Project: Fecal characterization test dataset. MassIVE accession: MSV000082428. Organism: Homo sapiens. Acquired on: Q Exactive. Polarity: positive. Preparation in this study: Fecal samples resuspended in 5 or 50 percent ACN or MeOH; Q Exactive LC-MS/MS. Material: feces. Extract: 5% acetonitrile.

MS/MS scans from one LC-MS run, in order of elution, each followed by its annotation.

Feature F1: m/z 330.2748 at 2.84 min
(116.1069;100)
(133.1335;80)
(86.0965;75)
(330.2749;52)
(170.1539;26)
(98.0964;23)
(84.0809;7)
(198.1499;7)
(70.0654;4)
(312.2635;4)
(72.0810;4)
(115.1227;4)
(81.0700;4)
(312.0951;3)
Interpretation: Likely formula C17H35N3O3 ([M+H]+, ion C17H36N3O3+). Class: Carboxylic acids and derivatives. Confidence 0.98.
Peak assignments: m/z 330.2749 precursor; m/z 312.2635 C17H34N3O2+ (loss of H2O); m/z 170.1539 C10H20NO+; m/z 133.1335 C6H17N2O+; m/z 116.1069 C6H14NO+; m/z 115.1227 C6H15N2+; m/z 98.0964 C6H12N+; m/z 86.0965 C5H12N+; m/z 84.0809 C5H10N+; m/z 72.0810 C4H10N+; m/z 70.0654 C4H8N+

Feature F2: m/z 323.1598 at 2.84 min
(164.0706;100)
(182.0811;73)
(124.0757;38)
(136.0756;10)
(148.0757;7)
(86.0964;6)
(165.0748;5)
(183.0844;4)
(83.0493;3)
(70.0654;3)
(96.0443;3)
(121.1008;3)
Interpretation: Ion formula probably C16H23N2O5+. Confidence 0.51.
Peak assignments: m/z 182.0811 C9H12NO3+; m/z 164.0706 C9H10NO2+; m/z 148.0757 C9H10NO+; m/z 136.0756 C8H10NO+; m/z 124.0757 C7H10NO+; m/z 86.0964 C5H12N+

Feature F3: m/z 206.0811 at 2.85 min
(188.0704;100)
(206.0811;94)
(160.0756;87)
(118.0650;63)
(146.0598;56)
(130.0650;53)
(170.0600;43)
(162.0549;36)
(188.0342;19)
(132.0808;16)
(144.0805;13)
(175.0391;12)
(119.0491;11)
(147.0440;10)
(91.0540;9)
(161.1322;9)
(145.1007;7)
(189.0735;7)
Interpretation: Formula C11H11NO3, ion [M+H]+. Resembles Indolelactic acid (O=C(O)C(O)Cc1c[nH]c2ccccc12) but not peak for peak; possibly an isomer. Belongs to Organoheterocyclic compounds / Indoles and derivatives.
Peak assignments: m/z 206.0811 precursor; m/z 188.0704 C11H10NO2+ (loss of H2O); m/z 170.0600 C11H8NO+ (loss of 2 H2O); m/z 160.0756 C10H10NO+ (loss of CH2O2); m/z 146.0598 C9H8NO+ (loss of C2H4O2); m/z 144.0805 C10H10N+ (loss of CH2O3); m/z 132.0808 C9H10N+ (loss of C2H2O3); m/z 130.0650 C9H8N+ (loss of C2H4O3); m/z 118.0650 C8H8N+ (loss of C3H4O3)

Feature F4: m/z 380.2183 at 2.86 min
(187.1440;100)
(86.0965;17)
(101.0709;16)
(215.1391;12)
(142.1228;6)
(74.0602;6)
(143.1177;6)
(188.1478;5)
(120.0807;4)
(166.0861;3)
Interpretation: Likely formula C19H29N3O5 ([M+H]+, ion C19H30N3O5+). Class: Polypeptides. Confidence 1.00.
Peak assignments: m/z 215.1391 C10H19N2O3+; m/z 187.1440 C9H19N2O2+; m/z 143.1177 C7H15N2O+; m/z 142.1228 C8H16NO+; m/z 120.0807 C8H10N+; m/z 101.0709 C4H9N2O+; m/z 86.0965 C5H12N+; m/z 74.0602 C3H8NO+
Candidates for C19H29N3O5 [M+H]+, with the chance of each: Thr-Ile-Phe, CCC(C)C(NC(=O)C(N)C(C)O)C(=O)NC(Cc1ccccc1)C(=O)O (0.44); Thr-Leu-Phe, CC(C)CC(NC(=O)C(N)C(C)O)C(=O)NC(Cc1ccccc1)C(=O)O (0.07); other (0.49)

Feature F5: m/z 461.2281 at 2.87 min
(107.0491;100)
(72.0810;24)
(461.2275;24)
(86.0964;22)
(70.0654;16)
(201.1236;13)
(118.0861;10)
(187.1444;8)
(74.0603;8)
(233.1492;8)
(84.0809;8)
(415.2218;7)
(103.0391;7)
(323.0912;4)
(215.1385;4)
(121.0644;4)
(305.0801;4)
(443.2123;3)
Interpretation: Ion formula probably C24H33N2O7+. Another ion of the same compound would help confirm this. Confidence 0.70.
Peak assignments: m/z 461.2275 precursor; m/z 415.2218 C23H31N2O5+ (loss of CH2O2); m/z 233.1492 C10H21N2O4+; m/z 201.1236 C9H17N2O3+; m/z 187.1444 C9H19N2O2+; m/z 118.0861 C5H12NO2+; m/z 107.0491 C7H7O+; m/z 103.0391 C4H7O3+; m/z 86.0964 C5H12N+; m/z 84.0809 C5H10N+; m/z 74.0603 C3H8NO+; m/z 72.0810 C4H10N+; m/z 70.0654 C4H8N+
